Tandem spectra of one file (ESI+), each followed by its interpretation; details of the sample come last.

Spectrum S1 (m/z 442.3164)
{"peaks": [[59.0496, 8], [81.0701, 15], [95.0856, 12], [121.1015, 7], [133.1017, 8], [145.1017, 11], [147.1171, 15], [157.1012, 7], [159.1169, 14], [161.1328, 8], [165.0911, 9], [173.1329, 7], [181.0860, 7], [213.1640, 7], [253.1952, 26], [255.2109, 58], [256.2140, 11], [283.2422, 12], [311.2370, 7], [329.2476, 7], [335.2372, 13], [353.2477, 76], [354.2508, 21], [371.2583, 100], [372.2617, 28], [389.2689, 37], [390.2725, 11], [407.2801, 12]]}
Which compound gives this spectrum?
C24H44NO6+; most likely C24H40O6 as [M+NH4]+. No structure assigned. Class: Steroids and steroid derivatives. Confidence 0.98. Elutes at 3.7 min.
Assigned peaks: 59.0496 C3H7O+; 81.0701 C6H9+; 95.0856 C7H11+; 121.1015 C9H13+; 133.1017 C10H13+; 145.1017 C11H13+; 147.1171 C11H15+; 157.1012 C12H13+; 159.1169 C12H15+; 161.1328 C12H17+; 165.0911 C10H13O2+; 173.1329 C13H17+; 181.0860 C10H13O3+; 213.1640 C16H21+; 283.2422 C21H31+; 311.2370 C22H31O+; 329.2476 C22H33O2+; 353.2477 C24H33O2+ (H11NO4 lost); 371.2583 C24H35O3+ (H9NO3 lost); 389.2689 C24H37O4+ (2 H2O + NH3 lost); 407.2801 C24H39O5+ (H2O + NH3 lost)

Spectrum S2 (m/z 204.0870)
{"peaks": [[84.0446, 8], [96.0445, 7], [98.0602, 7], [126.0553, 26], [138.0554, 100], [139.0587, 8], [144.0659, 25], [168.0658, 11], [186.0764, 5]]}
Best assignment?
The ion is C8H14NO5+. Class: Organooxygen compounds. Confidence 1.00. Elutes at 3.5 min.
Assigned peaks: 84.0446 C4H6NO+; 96.0445 C5H6NO+; 98.0602 C5H8NO+; 126.0553 C6H8NO2+ (C2H6O3 lost); 138.0554 C7H8NO2+ (CH6O3 lost); 144.0659 C6H10NO3+ (C2H4O2 lost); 168.0658 C8H10NO3+ (2 H2O lost); 186.0764 C8H12NO4+ (H2O lost)

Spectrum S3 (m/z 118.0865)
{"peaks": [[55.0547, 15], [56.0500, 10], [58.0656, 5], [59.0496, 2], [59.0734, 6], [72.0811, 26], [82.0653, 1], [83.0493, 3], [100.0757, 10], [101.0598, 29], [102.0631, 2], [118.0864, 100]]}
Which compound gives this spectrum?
Tentative: 5-aminopentanoate (C5H11NO2, [M+H]+), NCCCCC(=O)O, or a close isomer. The isomer 3-Amino-2,2-dimethylpropanoic acid (CC(C)(CN)C(=O)O) fits about as well. (Carboxylic acids and derivatives). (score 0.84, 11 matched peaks). Elutes at 2.8 min.
Assigned peaks: 55.0547 C4H7+ (CH5NO2 lost); 56.0500 C3H6N+ (C2H6O2 lost); 58.0656 C3H8N+ (C2H4O2 lost); 59.0496 C3H7O+ (C2H5NO lost); 72.0811 C4H10N+ (CH2O2 lost); 82.0653 C5H8N+ (2 H2O lost); 83.0493 C5H7O+ (H2O + NH3 lost); 100.0757 C5H10NO+ (H2O lost); 101.0598 C5H9O2+ (NH3 lost); 118.0864 C5H12NO2+ precursor

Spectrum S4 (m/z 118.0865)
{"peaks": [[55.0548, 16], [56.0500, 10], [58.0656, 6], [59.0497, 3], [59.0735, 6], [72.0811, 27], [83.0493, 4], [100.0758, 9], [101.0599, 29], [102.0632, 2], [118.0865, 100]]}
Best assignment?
C5H11NO2, [M+H]+: 5-aminopentanoate or an isomer (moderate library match). NCCCCC(=O)O Could also be 3-Amino-2,2-dimethylpropanoic acid (CC(C)(CN)C(=O)O). Class: Organic acids and derivatives > Carboxylic acids and derivatives. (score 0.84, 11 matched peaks). Elutes at 3.0 min.
Assigned peaks: 55.0548 C4H7+ (CH5NO2 lost); 56.0500 C3H6N+ (C2H6O2 lost); 58.0656 C3H8N+ (C2H4O2 lost); 59.0497 C3H7O+ (C2H5NO lost); 72.0811 C4H10N+ (CH2O2 lost); 83.0493 C5H7O+ (H2O + NH3 lost); 100.0758 C5H10NO+ (H2O lost); 101.0599 C5H9O2+ (NH3 lost); 118.0865 C5H12NO2+ precursor

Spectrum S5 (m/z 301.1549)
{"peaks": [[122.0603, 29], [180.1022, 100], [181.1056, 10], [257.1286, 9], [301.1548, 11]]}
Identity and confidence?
The ion is C17H21N2O3+. Confidence 0.98. Elutes at 3.2 min.
Assigned peaks: 122.0603 C7H8NO+; 180.1022 C10H14NO2+; 257.1286 C15H17N2O2+ (C2H4O lost); 301.1548 C17H21N2O3+ precursor

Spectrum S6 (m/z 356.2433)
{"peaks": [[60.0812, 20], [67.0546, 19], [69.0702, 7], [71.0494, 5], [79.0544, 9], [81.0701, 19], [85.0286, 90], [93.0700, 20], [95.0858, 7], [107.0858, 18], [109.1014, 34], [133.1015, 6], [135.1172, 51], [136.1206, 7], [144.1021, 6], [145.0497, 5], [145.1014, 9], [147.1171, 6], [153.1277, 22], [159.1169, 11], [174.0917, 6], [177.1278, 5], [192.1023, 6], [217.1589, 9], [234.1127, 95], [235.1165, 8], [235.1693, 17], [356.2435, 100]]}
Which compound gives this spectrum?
Lipid: CAR 12:2;O (C19H33NO5, [M+H]+). Elutes at 3.5 min.
Assigned peaks: 60.0812 C3H10N+; 67.0546 C5H7+; 69.0702 C5H9+; 71.0494 C4H7O+; 79.0544 C6H7+; 81.0701 C6H9+; 85.0286 C4H5O2+; 93.0700 C7H9+; 95.0858 C7H11+; 107.0858 C8H11+; 109.1014 C8H13+; 133.1015 C10H13+; 135.1172 C10H15+; 144.1021 C7H14NO2+; 145.0497 C6H9O4+; 145.1014 C11H13+; 147.1171 C11H15+; 153.1277 C10H17O+; 159.1169 C12H15+; 174.0917 C11H12NO+; 177.1278 C12H17O+; 192.1023 C11H14NO2+; 235.1693 C15H23O2+; 356.2435 C19H34NO5+ precursor

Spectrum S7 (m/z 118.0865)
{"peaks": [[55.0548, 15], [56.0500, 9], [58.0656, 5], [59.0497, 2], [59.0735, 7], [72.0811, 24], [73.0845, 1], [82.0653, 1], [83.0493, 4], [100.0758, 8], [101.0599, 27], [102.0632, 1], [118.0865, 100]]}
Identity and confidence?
C5H11NO2, [M+H]+: 5-aminopentanoate or an isomer (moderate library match). NCCCCC(=O)O Could also be 3-Amino-2,2-dimethylpropanoic acid (CC(C)(CN)C(=O)O). (Carboxylic acids and derivatives). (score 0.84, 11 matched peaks). Elutes at 3.2 min.
Assigned peaks: 55.0548 C4H7+ (CH5NO2 lost); 56.0500 C3H6N+ (C2H6O2 lost); 58.0656 C3H8N+ (C2H4O2 lost); 59.0497 C3H7O+ (C2H5NO lost); 72.0811 C4H10N+ (CH2O2 lost); 82.0653 C5H8N+ (2 H2O lost); 83.0493 C5H7O+ (H2O + NH3 lost); 100.0758 C5H10NO+ (H2O lost); 101.0599 C5H9O2+ (NH3 lost); 118.0865 C5H12NO2+ precursor

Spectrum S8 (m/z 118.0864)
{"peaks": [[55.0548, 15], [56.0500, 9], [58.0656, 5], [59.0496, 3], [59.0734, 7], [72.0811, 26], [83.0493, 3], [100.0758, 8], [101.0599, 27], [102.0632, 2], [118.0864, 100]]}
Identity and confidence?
C5H11NO2, [M+H]+: 5-aminopentanoate or an isomer (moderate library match). NCCCCC(=O)O The spectrum does not separate it from 3-Amino-2,2-dimethylpropanoic acid (CC(C)(CN)C(=O)O). (Organic acids and derivatives > Carboxylic acids and derivatives). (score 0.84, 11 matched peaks). Elutes at 3.4 min.
Assigned peaks: 55.0548 C4H7+ (CH5NO2 lost); 56.0500 C3H6N+ (C2H6O2 lost); 58.0656 C3H8N+ (C2H4O2 lost); 59.0496 C3H7O+ (C2H5NO lost); 72.0811 C4H10N+ (CH2O2 lost); 83.0493 C5H7O+ (H2O + NH3 lost); 100.0758 C5H10NO+ (H2O lost); 101.0599 C5H9O2+ (NH3 lost); 118.0864 C5H12NO2+ precursor

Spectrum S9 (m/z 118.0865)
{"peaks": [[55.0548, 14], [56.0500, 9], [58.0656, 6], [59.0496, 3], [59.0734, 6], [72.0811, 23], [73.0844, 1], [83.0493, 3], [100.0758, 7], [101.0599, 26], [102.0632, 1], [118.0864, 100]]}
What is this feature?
Tentative: 5-aminopentanoate (C5H11NO2, [M+H]+), NCCCCC(=O)O, or a close isomer. Alternative with the same formula: 3-Amino-2,2-dimethylpropanoic acid (CC(C)(CN)C(=O)O). (Organic acids and derivatives > Carboxylic acids and derivatives). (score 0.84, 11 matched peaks). Elutes at 3.5 min.
Assigned peaks: 55.0548 C4H7+ (CH5NO2 lost); 56.0500 C3H6N+ (C2H6O2 lost); 58.0656 C3H8N+ (C2H4O2 lost); 59.0496 C3H7O+ (C2H5NO lost); 72.0811 C4H10N+ (CH2O2 lost); 83.0493 C5H7O+ (H2O + NH3 lost); 100.0758 C5H10NO+ (H2O lost); 101.0599 C5H9O2+ (NH3 lost); 118.0864 C5H12NO2+ precursor

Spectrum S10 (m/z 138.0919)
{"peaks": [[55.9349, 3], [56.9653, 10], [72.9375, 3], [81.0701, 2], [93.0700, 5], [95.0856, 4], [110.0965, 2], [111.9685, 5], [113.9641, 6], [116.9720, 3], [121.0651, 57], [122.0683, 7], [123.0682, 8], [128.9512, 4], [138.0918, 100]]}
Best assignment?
The ion is C8H12NO+. Confidence 0.99. Elutes at 3.2 min.
Assigned peaks: 81.0701 C6H9+ (C2H3NO lost); 93.0700 C7H9+ (CH3NO lost); 95.0856 C7H11+ (HNCO lost); 110.0965 C7H12N+ (CO lost); 121.0651 C8H9O+ (NH3 lost); 138.0918 C8H12NO+ precursor

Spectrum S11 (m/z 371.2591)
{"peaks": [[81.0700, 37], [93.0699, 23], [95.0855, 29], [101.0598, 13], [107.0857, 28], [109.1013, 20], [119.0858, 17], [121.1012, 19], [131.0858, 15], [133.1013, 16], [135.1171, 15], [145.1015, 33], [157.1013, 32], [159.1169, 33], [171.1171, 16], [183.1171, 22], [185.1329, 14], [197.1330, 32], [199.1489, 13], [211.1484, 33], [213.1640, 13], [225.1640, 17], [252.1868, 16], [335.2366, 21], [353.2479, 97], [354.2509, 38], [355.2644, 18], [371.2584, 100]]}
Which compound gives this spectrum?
The ion is C24H35O3+. Class: Steroids and steroid derivatives. May be an in-source fragment. Confidence 1.00. Elutes at 4.2 min.
Assigned peaks: 81.0700 C6H9+; 93.0699 C7H9+; 95.0855 C7H11+; 101.0598 C5H9O2+; 107.0857 C8H11+; 109.1013 C8H13+; 119.0858 C9H11+; 121.1012 C9H13+; 131.0858 C10H11+; 133.1013 C10H13+; 135.1171 C10H15+; 145.1015 C11H13+; 157.1013 C12H13+; 159.1169 C12H15+; 171.1171 C13H15+; 183.1171 C14H15+; 185.1329 C14H17+; 197.1330 C15H17+; 199.1489 C15H19+; 211.1484 C16H19+; 213.1640 C16H21+; 225.1640 C17H21+; 252.1868 C19H24+•; 335.2366 C24H31O+ (2 H2O lost); 353.2479 C24H33O2+ (H2O lost); 371.2584 C24H35O3+ precursor

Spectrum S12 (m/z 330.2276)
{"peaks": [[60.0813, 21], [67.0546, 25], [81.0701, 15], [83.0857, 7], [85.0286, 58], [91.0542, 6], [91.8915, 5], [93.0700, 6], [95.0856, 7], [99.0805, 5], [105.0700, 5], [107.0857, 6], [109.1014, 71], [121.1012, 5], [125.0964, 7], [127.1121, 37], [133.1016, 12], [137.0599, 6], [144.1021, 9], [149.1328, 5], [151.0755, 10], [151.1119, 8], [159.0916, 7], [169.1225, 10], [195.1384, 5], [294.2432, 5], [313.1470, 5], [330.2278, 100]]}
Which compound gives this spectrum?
Level 3: CAR 10:1;O | C17H31NO5 | [M+H]+. Only the carbons, unsaturation and extra oxygens of the chain are known. Elutes at 3.3 min.
Assigned peaks: 60.0813 C3H10N+; 67.0546 C5H7+; 81.0701 C6H9+; 83.0857 C6H11+; 85.0286 C4H5O2+; 91.0542 C7H7+; 93.0700 C7H9+; 95.0856 C7H11+; 99.0805 C6H11O+; 105.0700 C8H9+; 107.0857 C8H11+; 109.1014 C8H13+; 121.1012 C9H13+; 125.0964 C8H13O+; 127.1121 C8H15O+; 133.1016 C10H13+; 137.0599 C8H9O2+; 144.1021 C7H14NO2+; 149.1328 C11H17+; 151.0755 C9H11O2+; 151.1119 C10H15O+; 169.1225 C10H17O2+; 195.1384 C12H19O2+; 330.2278 C17H32NO5+ precursor

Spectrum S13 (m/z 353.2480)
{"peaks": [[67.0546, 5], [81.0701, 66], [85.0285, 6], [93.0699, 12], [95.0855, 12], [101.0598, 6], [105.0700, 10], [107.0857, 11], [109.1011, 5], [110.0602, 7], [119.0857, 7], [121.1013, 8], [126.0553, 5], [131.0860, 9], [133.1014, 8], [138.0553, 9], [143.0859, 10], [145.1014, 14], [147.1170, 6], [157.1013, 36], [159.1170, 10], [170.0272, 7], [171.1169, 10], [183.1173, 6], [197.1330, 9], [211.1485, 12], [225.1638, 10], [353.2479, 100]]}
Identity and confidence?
The ion is C24H33O2+. Class: Steroids and steroid derivatives. Confidence 1.00. Elutes at 3.7 min.
Ranked candidates: 8% CC(CCC(=O)O)C1CCC2C3C(O)C=C4CC(O)C=CC4(C)C3CCC12C as [M+H-2H2O]+ (in silico); 5% CC(C=CC(=O)O)C1CCC2C3C=CC4=CC=CCC4(C)C3CCC12C as [M+H]+; 87% not listed
Assigned peaks: 67.0546 C5H7+; 81.0701 C6H9+; 85.0285 C4H5O2+; 93.0699 C7H9+; 95.0855 C7H11+; 101.0598 C5H9O2+; 105.0700 C8H9+; 107.0857 C8H11+; 109.1011 C8H13+; 119.0857 C9H11+; 121.1013 C9H13+; 131.0860 C10H11+; 133.1014 C10H13+; 143.0859 C11H11+; 145.1014 C11H13+; 147.1170 C11H15+; 157.1013 C12H13+; 159.1170 C12H15+; 171.1169 C13H15+; 183.1173 C14H15+; 197.1330 C15H17+; 211.1485 C16H19+; 225.1638 C17H21+; 353.2479 C24H33O2+ precursor

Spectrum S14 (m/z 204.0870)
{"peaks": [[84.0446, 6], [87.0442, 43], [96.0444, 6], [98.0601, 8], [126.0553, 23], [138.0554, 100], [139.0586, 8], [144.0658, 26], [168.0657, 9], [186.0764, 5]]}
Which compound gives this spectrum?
The ion is C8H14NO5+. Class: Organooxygen compounds. Confidence 1.00. Elutes at 3.8 min.
Assigned peaks: 84.0446 C4H6NO+; 87.0442 C4H7O2+; 96.0444 C5H6NO+; 98.0601 C5H8NO+; 126.0553 C6H8NO2+ (C2H6O3 lost); 138.0554 C7H8NO2+ (CH6O3 lost); 144.0658 C6H10NO3+ (C2H4O2 lost); 168.0657 C8H10NO3+ (2 H2O lost); 186.0764 C8H12NO4+ (H2O lost)

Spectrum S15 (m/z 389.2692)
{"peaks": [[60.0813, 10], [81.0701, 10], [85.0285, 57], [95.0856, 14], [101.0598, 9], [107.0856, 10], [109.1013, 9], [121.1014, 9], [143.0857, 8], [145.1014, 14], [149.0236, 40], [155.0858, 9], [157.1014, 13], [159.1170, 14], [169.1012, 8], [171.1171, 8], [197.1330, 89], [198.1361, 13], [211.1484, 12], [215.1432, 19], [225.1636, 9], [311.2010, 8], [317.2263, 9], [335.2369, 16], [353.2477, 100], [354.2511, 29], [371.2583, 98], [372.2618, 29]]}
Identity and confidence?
The ion is C24H37O4+. Class: Steroids and steroid derivatives. Confidence 1.00. Elutes at 4.2 min.
Assigned peaks: 81.0701 C6H9+; 85.0285 C4H5O2+; 95.0856 C7H11+; 101.0598 C5H9O2+; 107.0856 C8H11+; 109.1013 C8H13+; 121.1014 C9H13+; 143.0857 C11H11+; 145.1014 C11H13+; 149.0236 C8H5O3+; 155.0858 C12H11+; 157.1014 C12H13+; 159.1170 C12H15+; 169.1012 C13H13+; 171.1171 C13H15+; 197.1330 C15H17+; 211.1484 C16H19+; 215.1432 C15H19O+; 225.1636 C17H21+; 311.2010 C21H27O2+ (C3H10O2 lost); 317.2263 C24H29+ (H8O4 lost); 335.2369 C24H31O+ (3 H2O lost); 353.2477 C24H33O2+ (2 H2O lost); 371.2583 C24H35O3+ (H2O lost)

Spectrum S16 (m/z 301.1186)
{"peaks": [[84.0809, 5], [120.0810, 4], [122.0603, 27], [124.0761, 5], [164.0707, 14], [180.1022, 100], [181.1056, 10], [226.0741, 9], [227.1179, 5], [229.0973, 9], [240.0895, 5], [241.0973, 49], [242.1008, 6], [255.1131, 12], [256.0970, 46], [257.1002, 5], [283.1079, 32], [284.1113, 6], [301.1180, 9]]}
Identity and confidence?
The ion is C16H17N2O4+. Confidence 0.99. Elutes at 2.9 min.
Assigned peaks: 84.0809 C5H10N+; 120.0810 C8H10N+; 122.0603 C7H8NO+; 124.0761 C7H10NO+; 164.0707 C9H10NO2+; 180.1022 C10H14NO2+; 227.1179 C14H15N2O+ (C2H2O3 lost); 229.0973 C13H13N2O2+ (C3H4O2 lost); 241.0973 C14H13N2O2+ (C2H4O2 lost); 255.1131 C15H15N2O2+ (CH2O2 lost); 256.0970 C15H14NO3+ (CH3NO lost); 283.1079 C16H15N2O3+ (H2O lost); 301.1180 C16H17N2O4+ precursor

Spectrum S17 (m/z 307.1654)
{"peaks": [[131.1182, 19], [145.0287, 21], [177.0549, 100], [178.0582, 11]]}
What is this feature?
N-(4-acetamidobutyl)-3-(4-hydroxy-3-methoxyphenyl)prop-2-enamide, C16H22N2O4, [M+H]+, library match (level 2). SMILES Oc1ccc(C=CC(=O)NCCCCNC(C)=O)cc1OC. Compound class: Phenylpropanoids and polyketides / Cinnamic acids and derivatives. Elutes at 2.7 min.
Assigned peaks: 131.1182 C6H15N2O+ from *NCCCCNC(C)=O; 145.0287 C9H5O2+; 177.0549 C10H9O3+ feruloyl acylium

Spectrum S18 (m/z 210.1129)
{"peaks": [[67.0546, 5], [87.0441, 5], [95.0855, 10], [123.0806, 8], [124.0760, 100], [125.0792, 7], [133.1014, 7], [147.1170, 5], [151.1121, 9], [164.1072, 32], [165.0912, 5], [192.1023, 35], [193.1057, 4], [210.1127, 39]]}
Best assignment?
C11H16NO3+; most likely C11H15NO3 as [M+H]+. No structure assigned. Confidence 0.81. Elutes at 2.7 min.
Assigned peaks: 67.0546 C5H7+; 87.0441 C4H7O2+; 95.0855 C7H11+; 123.0806 C8H11O+ (C3H5NO2 lost); 124.0760 C7H10NO+ (C4H6O2 lost); 133.1014 C10H13+ (CH3NO3 lost); 151.1121 C10H15O+ (CHNO2 lost); 164.1072 C10H14NO+ (CH2O2 lost); 165.0912 C10H13O2+ (CH3NO lost); 192.1023 C11H14NO2+ (H2O lost); 210.1127 C11H16NO3+ precursor

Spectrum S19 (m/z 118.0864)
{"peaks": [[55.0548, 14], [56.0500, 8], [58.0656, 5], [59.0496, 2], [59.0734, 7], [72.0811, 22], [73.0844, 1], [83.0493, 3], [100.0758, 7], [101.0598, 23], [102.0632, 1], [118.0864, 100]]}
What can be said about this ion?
C5H11NO2, [M+H]+: 5-aminopentanoate or an isomer (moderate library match). NCCCCC(=O)O Ambiguous: 3-Amino-2,2-dimethylpropanoic acid (CC(C)(CN)C(=O)O) fits too. Compound class: Organic acids and derivatives > Carboxylic acids and derivatives. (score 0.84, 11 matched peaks). Elutes at 4.1 min.
Assigned peaks: 55.0548 C4H7+ (CH5NO2 lost); 56.0500 C3H6N+ (C2H6O2 lost); 58.0656 C3H8N+ (C2H4O2 lost); 59.0496 C3H7O+ (C2H5NO lost); 72.0811 C4H10N+ (CH2O2 lost); 83.0493 C5H7O+ (H2O + NH3 lost); 100.0758 C5H10NO+ (H2O lost); 101.0598 C5H9O2+ (NH3 lost); 118.0864 C5H12NO2+ precursor

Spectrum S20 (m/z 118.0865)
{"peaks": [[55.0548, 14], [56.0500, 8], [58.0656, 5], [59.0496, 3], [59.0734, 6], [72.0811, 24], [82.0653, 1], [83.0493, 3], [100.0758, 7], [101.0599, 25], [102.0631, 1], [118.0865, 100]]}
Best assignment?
Level 3: C5H11NO2 | [M+H]+ | 5-aminopentanoate or isomer | NCCCCC(=O)O The isomer 3-Amino-2,2-dimethylpropanoic acid (CC(C)(CN)C(=O)O) fits about as well. (Carboxylic acids and derivatives). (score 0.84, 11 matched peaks). Elutes at 3.7 min.
Assigned peaks: 55.0548 C4H7+ (CH5NO2 lost); 56.0500 C3H6N+ (C2H6O2 lost); 58.0656 C3H8N+ (C2H4O2 lost); 59.0496 C3H7O+ (C2H5NO lost); 72.0811 C4H10N+ (CH2O2 lost); 82.0653 C5H8N+ (2 H2O lost); 83.0493 C5H7O+ (H2O + NH3 lost); 100.0758 C5H10NO+ (H2O lost); 101.0599 C5H9O2+ (NH3 lost); 118.0865 C5H12NO2+ precursor

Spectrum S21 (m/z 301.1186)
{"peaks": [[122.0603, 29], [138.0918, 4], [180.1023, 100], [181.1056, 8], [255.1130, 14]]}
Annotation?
Tentative composition C16H17N2O4+. Confidence 0.60. Elutes at 3.2 min.
Assigned peaks: 122.0603 C7H8NO+; 138.0918 C8H12NO+; 180.1023 C10H14NO2+; 255.1130 C15H15N2O2+ (CH2O2 lost)

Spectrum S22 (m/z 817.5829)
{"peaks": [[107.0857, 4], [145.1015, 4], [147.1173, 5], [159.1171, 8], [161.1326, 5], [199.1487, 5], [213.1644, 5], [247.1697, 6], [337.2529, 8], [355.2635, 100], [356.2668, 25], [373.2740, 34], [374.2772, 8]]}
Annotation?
The ion is C48H81O10+. Class: Steroids and steroid derivatives. Confidence 1.00. Elutes at 4.0 min.
Ranked candidates for C24H40O5 [2M+H]+: 30% Muricholic acid, CC(CCC(=O)O)C1CCC2C3C(O)C(O)C4CC(O)CCC4(C)C3CCC12C; 70% not listed
Assigned peaks: 107.0857 C8H11+; 145.1015 C11H13+; 147.1173 C11H15+; 159.1171 C12H15+; 161.1326 C12H17+; 199.1487 C15H19+; 213.1644 C16H21+; 247.1697 C16H23O2+; 337.2529 C24H33O+; 355.2635 C24H35O2+; 373.2740 C24H37O3+

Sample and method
Organism or sample type: Homo sapiens
Mass spectrometer: Q Exactive
Preparation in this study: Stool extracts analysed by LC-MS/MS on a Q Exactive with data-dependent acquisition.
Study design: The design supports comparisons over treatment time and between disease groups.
Time: week 0
Clinical group: inflammatory bowel disease
Material: feces
Title: Untargeted Metabolomics Samples UCSD
